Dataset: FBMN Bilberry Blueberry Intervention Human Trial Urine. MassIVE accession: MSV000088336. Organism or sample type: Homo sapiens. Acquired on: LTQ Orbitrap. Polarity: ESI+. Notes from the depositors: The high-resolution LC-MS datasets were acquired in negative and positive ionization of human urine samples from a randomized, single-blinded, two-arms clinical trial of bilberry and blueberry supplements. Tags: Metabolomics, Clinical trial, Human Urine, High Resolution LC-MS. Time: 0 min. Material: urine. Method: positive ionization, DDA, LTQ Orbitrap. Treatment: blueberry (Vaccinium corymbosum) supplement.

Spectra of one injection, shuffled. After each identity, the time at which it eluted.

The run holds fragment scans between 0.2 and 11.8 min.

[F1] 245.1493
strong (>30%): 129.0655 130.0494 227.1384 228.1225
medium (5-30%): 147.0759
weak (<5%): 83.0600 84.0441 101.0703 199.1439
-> C11H21N2O4+; most likely C11H20N2O4 as [M+H]+. No structure assigned. Likely class: Carboxylic acids and derivatives. Estimated probability 0.99. RT = 5.4 min.
Ranked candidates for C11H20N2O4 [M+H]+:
isocaproylglutamine, CC(C)CCC(=O)NC(CCC(N)=O)C(=O)O 0.08
hexanoylglutamine, CCCCCC(=O)NC(CCC(N)=O)C(=O)O 0.07
none of these 0.85
Assigned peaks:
129.0655: C5H9N2O2+ (loss of C6H12O2)
130.0494: C5H8NO3+ (loss of C6H13NO)
147.0759: C5H11N2O3+ (loss of C6H10O)
227.1384: C11H19N2O3+ (loss of H2O)
228.1225: C11H18NO4+ (loss of NH3)

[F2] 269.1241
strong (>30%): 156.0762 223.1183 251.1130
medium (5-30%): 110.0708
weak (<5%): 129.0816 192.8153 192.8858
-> Neutral formula C11H16N4O4 ([M+H]+); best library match N-Acetyl-L-carnosine, SMILES O=C(O)C(Cc1cnc[nH]1)NC(=O)CCNC(C)=O. (Peptidomimetics). RT = 1.3 min.
Assigned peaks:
110.0708: C5H8N3+ histidine immonium
156.0762: C6H10N3O2+ (piece *NC(Cc1cnc[nH]1)C(=O)O)
223.1183: C10H15N4O2+ (loss of CH2O2)
251.1130: C11H15N4O3+ (loss of H2O)

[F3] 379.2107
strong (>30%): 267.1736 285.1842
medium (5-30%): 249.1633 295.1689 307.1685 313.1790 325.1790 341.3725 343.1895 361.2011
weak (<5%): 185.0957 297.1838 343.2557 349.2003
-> C21H31O6+; most likely C21H30O6 as [M+H]+. No structure assigned. Likely class: Steroids and steroid derivatives. Estimated probability 0.98. RT = 6.4 min.
Ranked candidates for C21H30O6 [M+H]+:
6-beta-Hydroxycortisol, CC12CCC(=O)C=C1C(O)CC1C2C(O)CC2(C)C1CCC2(O)C(=O)CO 0.24
18-hydroxycortisol, CC12CCC(=O)C=C1CCC1C2C(O)CC2(CO)C1CCC2(O)C(=O)CO 0.17
CC12C=CC(=O)CC1(O)CCC1C2C(O)CC2(C)C1CCC2(O)C(=O)CO 0.08
CC12CCC(=O)C=C1CC(O)C1C2C(O)CC2(C)C1CCC2(O)C(=O)CO 0.07
CC12CCC(=O)C=C1CCC1C2C(O)CC2(C)C1CCC2(O)C(=O)C(O)O 0.05
none of these 0.39
Assigned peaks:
249.1633: C19H21+ (loss of C2H10O6)
267.1736: C19H23O+ (loss of C2H8O5)
285.1842: C19H25O2+ (loss of C2H6O4)
295.1689: C20H23O2+ (loss of CH8O4)
307.1685: C21H23O2+ (loss of H8O4)
313.1790: C20H25O3+ (loss of CH6O3)
325.1790: C21H25O3+ (loss of 3 H2O)
343.1895: C21H27O4+ (loss of 2 H2O)
361.2011: C21H29O5+ (loss of H2O)

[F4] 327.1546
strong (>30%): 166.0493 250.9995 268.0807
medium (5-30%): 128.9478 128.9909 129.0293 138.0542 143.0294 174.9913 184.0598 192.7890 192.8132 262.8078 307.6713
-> Composition C15H23N2O6+; not identified further. Estimated probability 0.92. RT = 3.5 min.
Assigned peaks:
129.0293: C4H5N2O3+ (loss of C11H18O3)
138.0542: C7H8NO2+ (loss of C8H15NO4)
166.0493: C8H8NO3+ (loss of C7H15NO3)
184.0598: C8H10NO4+ (loss of C7H13NO2)
268.0807: C12H14NO6+ (loss of C3H9N)

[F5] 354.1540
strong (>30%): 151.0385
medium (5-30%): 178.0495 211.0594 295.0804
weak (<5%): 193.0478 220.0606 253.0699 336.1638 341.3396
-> Composition C17H24NO7+; not identified further. Estimated probability 1.00. RT = 4.4 min.
Assigned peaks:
151.0385: C8H7O3+
178.0495: C9H8NO3+ (loss of C8H16O4)
211.0594: C10H11O5+ (loss of C7H13NO2)
295.0804: C14H15O7+ (loss of C3H9N)

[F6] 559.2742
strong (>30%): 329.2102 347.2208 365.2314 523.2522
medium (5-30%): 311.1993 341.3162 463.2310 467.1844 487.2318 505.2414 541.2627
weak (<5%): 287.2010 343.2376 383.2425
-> Composition C27H43O12+; not identified further. Likely class: Steroids and steroid derivatives. Estimated probability 0.99. RT = 5.7 min.
Assigned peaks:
329.2102: C21H29O3+
347.2208: C21H31O4+
365.2314: C21H33O5+ (loss of C6H10O7)
463.2310: C25H35O8+ (loss of C2H8O4)
487.2318: C27H35O8+ (loss of H8O4)
505.2414: C27H37O9+ (loss of 3 H2O)
523.2522: C27H39O10+ (loss of 2 H2O)
541.2627: C27H41O11+ (loss of H2O)

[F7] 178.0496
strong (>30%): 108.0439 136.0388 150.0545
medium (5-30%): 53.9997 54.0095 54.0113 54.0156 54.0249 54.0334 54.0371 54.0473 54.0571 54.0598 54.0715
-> C9H8NO3+; most likely C9H7NO3 as [M+H]+. No structure assigned. Estimated probability 0.93. RT = 6.7 min.
Ranked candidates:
N-Acetyl Mesalazine, CC(=O)Nc1ccc(O)c(C(=O)O)c1 as [M+H-H2O]+ 0.09
4-(furan-3-ylmethylidene)-2-methyl-1,3-oxazol-5-one, CC1=NC(=Cc2ccoc2)C(=O)O1 as [M+H]+ 0.05
4-acetamidosalicylic acid, CC(=O)Nc1ccc(C(=O)O)c(O)c1 as [M+H-H2O]+ 0.04
none of these 0.82
Assigned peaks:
54.0334: C3H4N+ (loss of C6H4O3)
108.0439: C6H6NO+ (loss of C3H2O2)
136.0388: C7H6NO2+ (loss of C2H2O)
150.0545: C8H8NO2+ (loss of CO)

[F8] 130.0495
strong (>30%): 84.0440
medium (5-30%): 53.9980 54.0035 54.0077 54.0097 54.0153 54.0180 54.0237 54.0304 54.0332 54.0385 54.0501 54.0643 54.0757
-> Composition C5H8NO3+; not identified further. Estimated probability 0.95. RT = 5.7 min.
Ranked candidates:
Pyroglutamic acid, O=C1CCC(C(=O)O)N1 as [M+H]+ 0.11
4-hydroxy-2,3-dihydro-1H-pyrrole-2-carboxylic acid, O=C(O)C1CC(O)=CN1 as [M+H]+ 0.08
1-formylazetidine-2-carboxylic acid, O=CN1CCC1C(=O)O as [M+H]+ 0.07
glutamic acid, NC(CCC(=O)O)C(=O)O as [M+H-H2O]+ 0.03
none of these 0.71
Assigned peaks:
53.9980: C2NO+ (loss of C3H8O2)
54.0332: C3H4N+ (loss of C2H4O3)
84.0440: C4H6NO+ (loss of CH2O2)

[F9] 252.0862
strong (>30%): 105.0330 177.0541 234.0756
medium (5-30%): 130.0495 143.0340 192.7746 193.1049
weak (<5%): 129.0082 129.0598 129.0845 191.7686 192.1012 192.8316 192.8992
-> C12H14NO5+; most likely C12H13NO5 as [M+H]+. No structure assigned. Likely class: Carboxylic acids and derivatives. Estimated probability 0.97. RT = 5.2 min.
Ranked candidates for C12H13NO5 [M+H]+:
2-(phenylcarbonylamino)pentanedioic acid, O=C(O)CCC(NC(=O)c1ccccc1)C(=O)O 0.31
none of these 0.69
Assigned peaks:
105.0330: C7H5O+ (loss of C5H9NO4)
130.0495: C5H8NO3+ (loss of C7H6O2)
143.0340: C6H7O4+ (loss of C6H7NO)
177.0541: C10H9O3+ (loss of C2H5NO2)
234.0756: C12H12NO4+ (loss of H2O)

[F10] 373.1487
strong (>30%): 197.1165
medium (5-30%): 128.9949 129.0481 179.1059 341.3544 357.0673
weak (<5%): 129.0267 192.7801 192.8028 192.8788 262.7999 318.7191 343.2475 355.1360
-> Composition C17H25O9+; not identified further. Estimated probability 0.97. RT = 5.2 min.
Assigned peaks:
179.1059: C11H15O2+ (loss of C6H10O7)
197.1165: C11H17O3+ (loss of C6H8O6)

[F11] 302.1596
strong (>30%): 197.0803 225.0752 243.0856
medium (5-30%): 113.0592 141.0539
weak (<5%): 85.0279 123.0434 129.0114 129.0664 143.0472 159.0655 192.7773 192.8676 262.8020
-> Composition C14H24NO6+; not identified further. Likely class: Fatty Acyls. Estimated probability 0.98. RT = 2.6 min.
Assigned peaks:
113.0592: C6H9O2+ (loss of C8H15NO4)
141.0539: C7H9O3+ (loss of C7H15NO3)
159.0655: C7H11O4+ (loss of C7H13NO2)
197.0803: C10H13O4+ (loss of C4H11NO2)
225.0752: C11H13O5+ (loss of C3H11NO)
243.0856: C11H15O6+ (loss of C3H9N)

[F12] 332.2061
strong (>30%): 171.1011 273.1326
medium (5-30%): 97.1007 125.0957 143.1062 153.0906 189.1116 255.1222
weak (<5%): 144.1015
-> Composition C16H30NO6+; not identified further. Estimated probability 1.00. RT = 5.3 min.
Assigned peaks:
97.1007: C7H13+
125.0957: C8H13O+
143.1062: C8H15O2+ (loss of C8H15NO4)
153.0906: C9H13O2+ (loss of C7H17NO4)
171.1011: C9H15O3+ (loss of C7H15NO3)
189.1116: C9H17O4+ (loss of C7H13NO2)
255.1222: C13H19O5+ (loss of C3H11NO)
273.1326: C13H21O6+ (loss of C3H9N)

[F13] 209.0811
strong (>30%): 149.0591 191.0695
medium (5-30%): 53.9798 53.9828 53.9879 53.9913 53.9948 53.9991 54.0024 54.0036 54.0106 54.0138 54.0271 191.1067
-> C11H13O4+; most likely C11H12O4 as [M+H]+. No structure assigned. Estimated probability 0.93. RT = 4.7 min.
Assigned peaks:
149.0591: C9H9O2+ (loss of C2H4O2)
191.0695: C11H11O3+ (loss of H2O)

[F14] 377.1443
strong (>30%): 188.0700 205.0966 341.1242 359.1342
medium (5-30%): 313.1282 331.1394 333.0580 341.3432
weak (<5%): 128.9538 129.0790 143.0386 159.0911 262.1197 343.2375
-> C17H21N4O6+; most likely C17H20N4O6 as [M+H]+. No structure assigned. Estimated probability 0.96. RT = 4.8 min.
Ranked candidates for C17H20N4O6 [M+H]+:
NC(CC(=O)O)C(=O)NCC(=O)NC(Cc1c[nH]c2ccccc12)C(=O)O 0.48
NCC(=O)NC(CC(=O)O)C(=O)NC(Cc1c[nH]c2ccccc12)C(=O)O 0.04
none of these 0.48
Assigned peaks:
188.0700: C11H10NO2+ (loss of C6H11N3O4)
205.0966: C11H13N2O2+ (loss of C6H8N2O4)
313.1282: C16H17N4O3+ (loss of CH2O2 + H2O)
331.1394: C16H19N4O4+ (loss of CH2O2)
341.1242: C17H17N4O4+ (loss of 2 H2O)
359.1342: C17H19N4O5+ (loss of H2O)

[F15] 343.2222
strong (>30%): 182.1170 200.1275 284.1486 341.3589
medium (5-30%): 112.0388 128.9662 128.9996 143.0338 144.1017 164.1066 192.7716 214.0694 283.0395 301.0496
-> Composition C17H31N2O5+; not identified further. Likely class: Fatty Acyls. Estimated probability 0.99. RT = 6.4 min.
Assigned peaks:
112.0388: C5H6NO2+
143.0338: C6H7O4+
144.1017: C7H14NO2+ (loss of C10H17NO3)
164.1066: C10H14NO+ (loss of C7H17NO4)
182.1170: C10H16NO2+ (loss of C7H15NO3)
200.1275: C10H18NO3+ (loss of C7H13NO2)
284.1486: C14H22NO5+ (loss of C3H9N)

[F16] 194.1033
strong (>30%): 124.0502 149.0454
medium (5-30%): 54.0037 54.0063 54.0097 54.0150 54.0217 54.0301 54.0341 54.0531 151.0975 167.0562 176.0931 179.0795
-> C8H12N5O+; most likely C8H11N5O as [M+H]+. No structure assigned. Likely class: Imidazopyrimidines. Estimated probability 0.98. RT = 1.8 min.
Assigned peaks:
54.0341: C3H4N+ (loss of C5H8N4O)
124.0502: C5H6N3O+ (loss of C3H6N2)
149.0454: C6H5N4O+ (loss of C2H7N)
151.0975: C7H11N4+ (loss of HNCO)
176.0931: C8H10N5+ (loss of H2O)
179.0795: C7H9N5O+•

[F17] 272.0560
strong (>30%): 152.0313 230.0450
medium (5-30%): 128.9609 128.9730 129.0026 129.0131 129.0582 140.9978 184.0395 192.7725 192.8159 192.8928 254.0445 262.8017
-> C9H15NNaO5S+; most likely C9H15NO5S as [M+Na]+. No structure assigned. Likely class: Carboxylic acids and derivatives. Estimated probability 0.94. RT = 4.2 min.
Ranked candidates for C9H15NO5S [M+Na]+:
CC(=O)NC(CSCC(C)C(=O)O)C(=O)O 0.18
2-(2-acetamido-2-carboxyethyl)sulfanylbutanoic acid, CCC(SCC(NC(C)=O)C(=O)O)C(=O)O 0.04
none of these 0.78
Assigned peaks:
128.9609: C2H2NaO3S+ (loss of C7H13NO2)
140.9978: C4H6NaO2S+ (loss of C5H9NO3)
152.0313: C5H7NNaO3+ (loss of C4H8O2S)
184.0395: C6H11NNaO2S+ (loss of C3H4O3)
230.0450: C7H13NNaO4S+ (loss of C2H2O)
254.0445: C9H13NNaO4S+ (loss of H2O)

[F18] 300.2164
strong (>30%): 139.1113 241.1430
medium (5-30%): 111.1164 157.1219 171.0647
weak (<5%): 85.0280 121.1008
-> Composition C16H30NO4+; not identified further. Likely class: Fatty Acyls. Estimated probability 0.99. RT = 7.1 min.
Assigned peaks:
111.1164: C8H15+ (loss of C8H15NO4)
139.1113: C9H15O+ (loss of C7H15NO3)
157.1219: C9H17O2+ (loss of C7H13NO2)
171.0647: C8H11O4+ (loss of C8H19N)
241.1430: C13H21O4+ (loss of C3H9N)

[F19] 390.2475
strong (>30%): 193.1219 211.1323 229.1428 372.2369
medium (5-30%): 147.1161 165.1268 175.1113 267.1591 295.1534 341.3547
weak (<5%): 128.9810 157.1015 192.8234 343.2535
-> C19H36NO7+; most likely C19H35NO7 as [M+H]+. No structure assigned. Estimated probability 0.77. RT = 5.5 min.
Assigned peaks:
128.9810: C4HO5+
147.1161: C11H15+
157.1015: C12H13+
165.1268: C11H17O+
175.1113: C12H15O+
193.1219: C12H17O2+ (loss of C7H19NO5)
211.1323: C12H19O3+ (loss of C7H17NO4)
229.1428: C12H21O4+ (loss of C7H15NO3)
295.1534: C16H23O5+ (loss of C3H13NO2)
372.2369: C19H34NO6+ (loss of H2O)

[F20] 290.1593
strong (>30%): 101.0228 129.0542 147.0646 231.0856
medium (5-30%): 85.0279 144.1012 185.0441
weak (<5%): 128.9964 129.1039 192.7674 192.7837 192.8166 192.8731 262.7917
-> Composition C13H24NO6+; not identified further. Estimated probability 1.00. RT = 3.9 min.
Assigned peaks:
85.0279: C4H5O2+
101.0228: C4H5O3+ (loss of C9H19NO3)
129.0542: C6H9O3+ (loss of C7H15NO3)
144.1012: C7H14NO2+ (loss of C6H10O4)
147.0646: C6H11O4+ (loss of C7H13NO2)
231.0856: C10H15O6+ (loss of C3H9N)

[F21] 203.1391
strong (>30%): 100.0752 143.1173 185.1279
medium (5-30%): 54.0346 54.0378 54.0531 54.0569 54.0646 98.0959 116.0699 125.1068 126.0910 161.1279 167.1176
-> Composition C9H19N2O3+; not identified further. Estimated probability 0.99. RT = 1.0 min.
Assigned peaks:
54.0346: C3H4N+ (loss of C6H15NO3)
98.0959: C6H12N+ (loss of C3H7NO3)
100.0752: C5H10NO+ (loss of C4H9NO2)
116.0699: C5H10NO2+ (loss of C4H9NO)
125.1068: C7H13N2+ (loss of C2H6O3)
126.0910: C7H12NO+ (loss of C2H7NO2)
143.1173: C7H15N2O+ (loss of C2H4O2)
161.1279: C7H17N2O2+ (loss of C2H2O)
167.1176: C9H15N2O+ (loss of 2 H2O)
185.1279: C9H17N2O2+ (loss of H2O)

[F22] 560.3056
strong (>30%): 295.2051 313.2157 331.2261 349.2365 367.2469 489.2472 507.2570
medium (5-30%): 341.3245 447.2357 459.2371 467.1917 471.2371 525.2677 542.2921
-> C27H46NO11+; most likely C27H42O11 as [M+NH4]+. No structure assigned. Likely class: Steroids and steroid derivatives. Estimated probability 0.98. RT = 6.8 min.
Ranked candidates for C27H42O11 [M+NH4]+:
Cortolone-3-glucuronide, CC12CC(OC3OC(C(=O)O)C(O)C(O)C3O)CCC1CCC1C2C(=O)CC2(C)C1CCC2(O)C(O)CO 0.27
CC12CCC(O)CC1CCC1C2C(O)CC2(C)C1CCC2(O)C(=O)COC1OC(C(=O)O)C(O)C(O)C1O 0.12
CC12CCC(OC3OC(C(=O)O)C(O)C(O)C3O)CC1CCC1C2C(=O)CC2(C)C1CCC2(O)C(O)CO 0.10
CC12CC(=O)C(OC3OC(C(=O)O)C(O)C(O)C3O)CC1CCC1C2C(O)CC2(C)C1CCC2(O)CCO 0.03
none of these 0.48
Assigned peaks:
295.2051: C21H27O+
331.2261: C21H31O3+
349.2365: C21H33O4+
367.2469: C21H35O5+ (loss of C6H11NO6)
447.2357: C25H35O7+ (loss of C2H11NO4)
459.2371: C26H35O7+ (loss of CH11NO4)
471.2371: C27H35O7+ (loss of H11NO4)
489.2472: C27H37O8+ (loss of H9NO3)
507.2570: C27H39O9+ (loss of 2 H2O + NH3)
525.2677: C27H41O10+ (loss of H2O + NH3)

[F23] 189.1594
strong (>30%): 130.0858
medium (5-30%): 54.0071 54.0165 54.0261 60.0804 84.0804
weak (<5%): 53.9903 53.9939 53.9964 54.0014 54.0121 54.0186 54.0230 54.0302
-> Composition C9H21N2O2+; not identified further. Likely class: Carboxylic acids and derivatives. Estimated probability 1.00. RT = 0.9 min.
Ranked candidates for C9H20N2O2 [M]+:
Nepsilon,nepsilon,nepsilon-trimethyllysine, C[N+](C)(C)CCCCC(N)C(=O)[O-] 0.42
none of these 0.58
Assigned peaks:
53.9964: C2NO+ (loss of C7H21NO)
60.0804: C3H10N+ (loss of C6H11NO2)
84.0804: C5H10N+ (loss of C4H11NO2)
130.0858: C6H12NO2+ (loss of C3H9N)

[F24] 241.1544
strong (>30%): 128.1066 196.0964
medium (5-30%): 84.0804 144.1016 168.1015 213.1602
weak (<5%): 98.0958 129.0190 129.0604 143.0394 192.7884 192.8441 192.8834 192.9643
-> Composition C12H21N2O3+; not identified further. Estimated probability 0.95. RT = 1.5 min.
Assigned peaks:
84.0804: C5H10N+ (loss of C7H11NO3)
98.0958: C6H12N+ (loss of C6H9NO3)
128.1066: C7H14NO+ (loss of C5H7NO2)
144.1016: C7H14NO2+ (loss of C5H7NO)
168.1015: C9H14NO2+ (loss of C3H7NO)
196.0964: C10H14NO3+ (loss of C2H7N)
213.1602: C11H21N2O2+ (loss of CO)

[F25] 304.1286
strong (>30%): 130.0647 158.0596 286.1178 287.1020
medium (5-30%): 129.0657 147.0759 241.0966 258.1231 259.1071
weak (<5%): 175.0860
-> C15H18N3O4+; most likely C15H17N3O4 as [M+H]+. No structure assigned. Likely class: Carboxylic acids and derivatives. Estimated probability 0.99. RT = 5.2 min.
Ranked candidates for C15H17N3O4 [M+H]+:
indol-3-ylacetylglutamine, NC(=O)CCC(NC(=O)Cc1c[nH]c2ccccc12)C(=O)O 0.38
NC(=O)CCC(NC(=O)Cc1cc2ccccc2[nH]1)C(=O)O 0.04
none of these 0.58
Assigned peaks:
129.0657: C5H9N2O2+ (loss of C10H9NO2)
130.0647: C9H8N+ (loss of C6H10N2O4)
147.0759: C5H11N2O3+ (loss of C10H7NO)
158.0596: C10H8NO+ (loss of C5H10N2O3)
241.0966: C14H13N2O2+ (loss of CH5NO2)
258.1231: C14H16N3O2+ (loss of CH2O2)
259.1071: C14H15N2O3+ (loss of CH3NO)
286.1178: C15H16N3O3+ (loss of H2O)
287.1020: C15H15N2O4+ (loss of NH3)

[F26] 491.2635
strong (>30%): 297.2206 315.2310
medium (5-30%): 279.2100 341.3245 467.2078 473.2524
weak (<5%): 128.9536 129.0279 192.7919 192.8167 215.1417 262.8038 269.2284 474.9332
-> Composition C27H39O8+; not identified further. Estimated probability 0.99. RT = 6.5 min.
Assigned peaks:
215.1417: C15H19O+
279.2100: C21H27+
297.2206: C21H29O+ (loss of C6H10O7)
315.2310: C21H31O2+ (loss of C6H8O6)
473.2524: C27H37O7+ (loss of H2O)

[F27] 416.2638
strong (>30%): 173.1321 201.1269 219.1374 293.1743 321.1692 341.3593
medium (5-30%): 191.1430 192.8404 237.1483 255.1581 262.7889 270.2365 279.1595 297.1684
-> Composition C21H38NO7+; not identified further. Estimated probability 0.94. RT = 6.6 min.
Assigned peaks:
173.1321: C13H17+
191.1430: C13H19O+
201.1269: C14H17O+
219.1374: C14H19O2+ (loss of C7H19NO5)
237.1483: C14H21O3+ (loss of C7H17NO4)
255.1581: C14H23O4+ (loss of C7H15NO3)
297.1684: C16H25O5+ (loss of C5H13NO2)
321.1692: C18H25O5+ (loss of C3H13NO2)

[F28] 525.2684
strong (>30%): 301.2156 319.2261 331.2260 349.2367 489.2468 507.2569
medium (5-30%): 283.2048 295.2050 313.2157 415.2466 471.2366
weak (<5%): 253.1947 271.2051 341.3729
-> Composition C27H41O10+; not identified further. Likely class: Steroids and steroid derivatives. Estimated probability 0.99. RT = 7.2 min.
Assigned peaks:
283.2048: C20H27O+
295.2050: C21H27O+
301.2156: C20H29O2+
313.2157: C21H29O2+
319.2261: C20H31O3+
331.2260: C21H31O3+ (loss of C6H10O7)
349.2367: C21H33O4+ (loss of C6H8O6)
415.2466: C25H35O5+ (loss of C2H6O5)
471.2366: C27H35O7+ (loss of 3 H2O)
489.2468: C27H37O8+ (loss of 2 H2O)
507.2569: C27H39O9+ (loss of H2O)
